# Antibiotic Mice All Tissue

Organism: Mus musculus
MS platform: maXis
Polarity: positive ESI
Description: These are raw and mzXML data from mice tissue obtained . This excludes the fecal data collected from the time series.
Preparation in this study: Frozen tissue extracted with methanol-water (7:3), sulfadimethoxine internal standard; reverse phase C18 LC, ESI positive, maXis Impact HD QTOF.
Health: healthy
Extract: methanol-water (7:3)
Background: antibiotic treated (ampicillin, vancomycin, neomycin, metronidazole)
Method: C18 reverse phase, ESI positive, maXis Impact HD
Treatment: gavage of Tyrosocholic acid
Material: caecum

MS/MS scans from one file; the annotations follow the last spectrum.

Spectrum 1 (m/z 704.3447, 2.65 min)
[173.0919,100] (C7H13N2O3+); [274.1369,66] (C9H18N6O4+•); [228.1348,65]; [329.1805,59]; [200.1378,48] (C9H18N3O2+); [204.0843,44]; [126.0569,32]; [431.2151,26] (C23H31N2O6+); [532.2620,24]; [311.1695,12]; [397.2058,10]; [275.1394,10]; [501.2657,9] (C21H37N6O8+); [199.1024,9] (C4H15N4O5+); [229.1382,7]; [312.1546,7]; [296.1160,7] (C20H14N3+); [432.2222,6]; [197.1237,6] (C5H17N4O4+); [186.0797,5]; [326.1345,5]; [484.2453,5] (C26H34N3O6+); [296.1424,5] (C22H18N+); [168.0640,5]; [211.1086,5]; [330.1848,5]; [515.2525,5] (C19H39N4O12+); [413.2081,5]
Spectrum 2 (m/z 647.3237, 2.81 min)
[228.1345,100] (C10H18N3O3+); [329.1790,74] (C13H29O9+); [200.1378,74] (C9H18N3O2+); [217.1205,61]; [204.0854,37] (C8H14NO5+); [186.0750,18] (C8H12NO4+); [227.1006,17] (C8H13N5O3+•); [205.0948,15]; [126.0535,14] (C4H6N4O+•); [162.0567,13]; [183.1117,13] (C9H15N2O2+); [213.1164,13]; [312.1487,12]; [283.1697,11] (C19H23O2+); [218.1160,11] (C13H16NO2+); [533.2622,11]; [444.2595,11] (C22H38NO8+); [150.0583,10]; [254.1147,10]; [199.1021,9] (C4H15N4O5+); [116.0737,9]; [295.1404,9]; [431.2163,9]; [243.1267,8]; [270.1406,8] (C7H20N5O6+); [532.2571,8] (C22H38N5O10+); [138.0554,8] (C7H8NO2+); [168.0621,8]
Spectrum 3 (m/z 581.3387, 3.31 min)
[223.1537,100]; [251.1499,95] (C12H19N4O2+); [110.0715,68] (C5H8N3+); [361.1960,49]; [178.1336,37] (C10H16N3+); [242.1458,31] (C6H20N5O5+); [379.2080,29] (C17H27N6O4+); [224.1584,26]; [197.1251,26]; [175.1180,23] (C6H15N4O2+); [225.1212,23]; [581.3427,23] (precursor); [201.0856,21] (C8H13N2O4+); [313.1887,20]; [252.1521,20]; [206.1366,18]; [186.0880,17]; [231.1032,17]; [211.1409,16]; [362.2036,15]; [395.0747,15]; [341.0614,15]; [214.1503,14]; [344.1597,14] (C18H22N3O4+); [201.1143,13] (C13H15NO+•); [156.0805,13] (C11H10N+); [158.0916,12] (C6H12N3O2+); [159.0801,12] (C11H11O+)
Spectrum 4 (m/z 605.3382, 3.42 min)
[229.1557,100] (C14H19N3+•); [295.1648,97] (C15H23N2O4+); [313.1755,94] (C15H25N2O5+); [331.1876,87]; [323.1610,83] (C19H21N3O2+•); [215.1397,75]; [341.1731,75]; [279.1336,64] (C14H19N2O4+); [297.1423,62] (C14H21N2O5+); [359.1823,53]; [187.1425,43] (C9H19N2O2+); [236.1114,43] (C9H18NO6+); [116.0724,42]; [293.1476,38] (C15H21N2O4+); [265.1544,31] (C14H21N2O3+); [200.0928,30] (C12H12N2O+•); [218.1033,28] (C12H14N2O2+•); [261.1223,27] (C14H17N2O3+); [360.1839,26]; [454.2574,26] (C25H34N4O4+•); [406.2311,25]; [269.1462,25]; [249.1231,24] (C13H17N2O3+); [221.1298,24]; [377.1906,24] (C16H29N2O8+); [251.1399,23] (C16H17N3+•); [410.2325,21] (C25H32NO4+); [472.2660,20]
Spectrum 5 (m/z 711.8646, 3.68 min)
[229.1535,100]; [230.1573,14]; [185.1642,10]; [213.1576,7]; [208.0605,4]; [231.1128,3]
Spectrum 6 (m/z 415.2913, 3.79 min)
[157.1328,100] (C8H17N2O+); [185.1281,54] (C9H17N2O2+); [86.0977,49]; [185.1645,31] (C10H21N2O+); [136.0763,17]; [116.0741,14]; [110.0706,14] (C5H8N3+); [158.1351,14]; [175.1200,13]; [201.1209,13]; [120.0805,9] (C8H10N+); [132.1044,9]; [187.1051,8]; [153.0654,7] (C7H9N2O2+); [84.0471,7]; [147.0452,6]; [159.0910,6] (C10H11N2+); [227.1333,6] (C6H19N4O5+); [132.0799,6] (C9H10N+); [91.0577,6]; [111.0770,6]; [144.0800,6] (C10H10N+); [211.1507,6]; [180.0794,5] (C13H10N+); [231.1658,5]; [126.0366,5]; [186.1325,5]; [134.0943,5]
Spectrum 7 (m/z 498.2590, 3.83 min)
[177.0533,100] (C10H9O3+); [234.1111,31] (C13H16NO3+); [145.0291,28]; [322.2079,12]; [178.0575,10]; [233.1244,7]; [117.0336,5] (C8H5O+); [136.0616,5]; [251.1360,5]; [120.0821,5]; [215.1335,5]; [136.0731,4]; [201.1238,4]; [248.1248,4]; [149.0564,3]; [235.1097,3]
Spectrum 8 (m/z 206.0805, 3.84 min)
[128.0499,100] (C9H6N+); [146.0604,99] (C9H8NO+); [132.0441,24] (C8H6NO+); [147.0628,17]; [104.0496,16] (C7H6N+); [129.0538,9]; [118.0673,8]; [91.0537,6] (C7H7+); [117.0612,5]; [130.0649,4]; [133.0347,3]
Spectrum 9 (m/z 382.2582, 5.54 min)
[232.1169,100] (C10H18NO5+); [85.0301,32]; [144.1006,32]; [119.0896,26]; [95.0881,17]; [133.0979,16]; [105.0698,11] (C8H9+); [123.0783,11]; [81.0678,10]; [346.2789,10]; [151.0746,9] (C9H11O2+); [173.0430,9] (C7H9O5+); [221.0986,9]; [135.1140,9]; [91.0513,8]; [382.2630,8]; [131.0841,8] (C10H11+); [134.1007,8]; [173.0889,7]; [107.0823,7]; [122.1057,7]; [129.0676,6]; [233.1225,6]; [178.0810,6]; [110.0704,6]; [123.1169,5] (C9H15+); [196.0651,5]; [93.0693,5] (C7H9+)
Spectrum 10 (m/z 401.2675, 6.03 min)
[151.0757,100] (C9H11O2+); [191.1054,25] (C12H15O2+); [95.0854,13] (C7H11+); [245.2339,10]; [145.1001,9] (C11H13+); [129.0676,8]; [109.1005,8] (C8H13+); [159.1228,8]; [149.1350,8]; [189.0925,8]; [115.9582,7]; [152.0817,7]; [196.0873,6]; [307.9256,6]; [85.0313,6]; [215.1170,6]; [93.0691,5] (C7H9+); [97.0526,5]; [190.1654,5]; [313.8990,5]; [144.1033,5]; [107.0887,5]; [181.1645,5]; [174.0869,5]; [185.9531,5]; [205.1636,5]; [240.1026,5]; [117.0658,5]
Spectrum 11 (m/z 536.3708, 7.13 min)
[184.0723,100] (C5H15NO4P+); [104.1086,35]; [86.0951,11]; [536.3725,8] (precursor); [100.1156,6]; [186.0786,6]; [125.0001,5] (C2H6O4P+); [185.0847,5]; [341.2963,4]; [137.0443,4]; [181.0932,4]; [177.0017,4]; [240.1007,4]; [265.2122,4]; [271.2039,4]; [195.0790,4]; [354.3022,4]; [253.8741,3]; [353.3077,3]
Spectrum 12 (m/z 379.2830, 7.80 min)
[131.0853,100] (C10H11+); [119.0877,61]; [105.0698,52] (C8H9+); [147.1170,50] (C11H15+); [133.1001,50] (C10H13+); [91.0544,49] (C7H7+); [161.1323,42] (C12H17+); [171.1162,42] (C13H15+); [143.0836,39]; [121.1013,39] (C9H13+); [145.1014,37] (C11H13+); [185.1318,35] (C14H17+); [269.2249,33] (C20H29+); [129.0687,33] (C10H9+); [157.1001,31] (C12H13+); [203.1784,30] (C15H23+); [189.1644,28]; [93.0700,28] (C7H9+); [243.2062,26]; [95.0851,24] (C7H11+); [175.1469,24] (C13H19+); [117.0713,22]; [135.1183,22]; [128.0610,20] (C10H8+•); [187.1479,20] (C14H19+); [115.0567,20]; [137.1329,16] (C10H17+); [135.0762,16]
Spectrum 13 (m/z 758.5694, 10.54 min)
[184.0744,100] (C12H10NO+); [594.4536,13]; [593.4434,11]; [185.0772,11]; [758.5658,9] (precursor); [416.0522,8]; [201.1448,7]; [306.2834,7]; [450.3146,7]; [454.3073,6] (C25H45NO4P+); [303.1391,6]; [149.0993,6]; [264.2567,6]; [145.1209,5] (C8H17O2+)

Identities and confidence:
1 (704.3447): Likely formula C29H49N7O13 ([M+H]+, ion C29H50N7O13+).
2 (647.3237): Likely formula C27H46N6O12 ([M+H]+, ion C27H47N6O12+).
Ranked candidates for C27H46N6O12 [M+H]+: CC(=O)NC1C(NC(=O)CC(N)C(=O)NC(CC(C)C)C(=O)NC(C(=O)N2CCCC2C(=O)O)C(C)O)OC(CO)C(O)C1O (in silico), p=14%; something else, p=86%
3 (581.3387): Likely formula C26H44N8O7 ([M+H]+, ion C26H45N8O7+).
4 (605.3382): Likely formula C27H48N4O11 ([M+H]+, ion C27H49N4O11+). Class: Carboxylic acids and derivatives.
5 (711.8646): No annotation.
6 (415.2913): Likely formula C20H38N4O5 ([M+H]+, ion C20H39N4O5+). Class: Polypeptides.
7 (498.2590): Likely formula C27H35N3O6 ([M+H]+, ion C27H36N3O6+).
Ranked candidates for C27H35N3O6 [M+H]+: Di-feruloyl-spermidine, COc1cc(C=CC(=O)NCCCCNCCCNC(=O)C=Cc2ccc(O)c(OC)c2)ccc1O, p=30%; COc1cc(C=CC(=O)NCCCN(CCCCN)C(=O)C=Cc2ccc(O)c(OC)c2)ccc1O, p=7%; something else, p=63%
8 (206.0805): Composition C11H12NO3+; not identified further. Class: Indoles and derivatives. May be an in-source fragment.
9 (382.2582): Composition C21H36NO5+; not identified further.
10 (401.2675): Composition C25H37O4+; not identified further.
Ranked candidates for C25H36O4 [M+H]+: 11'-carboxy-gamma-tocotrienol, CC(=CCCC1(C)CCc2cc(O)c(C)c(C)c2O1)CCC=C(C)CCC(=O)O, p=21%; CCOC(=O)C(=CCCC(C)=CCc1cc(OC)ccc1OC)CCC=C(C)C, p=4%; something else, p=75%
11 (536.3708): Likely formula C27H54NO7P ([M+H]+, ion C27H55NO7P+). Class: Glycerophospholipids.
Ranked candidates for C27H54NO7P [M+H]+: CCCCCCC1CC1CCCCCCCCCC(=O)OCC(O)COP(=O)([O-])OCC[N+](C)(C)C, p=13%; something else, p=87%
12 (379.2830): Likely formula C23H38O4 ([M+H]+, ion C23H39O4+).
13 (758.5694): Likely formula C42H80NO8P ([M+H]+, ion C42H81NO8P+). Class: Glycerophospholipids.
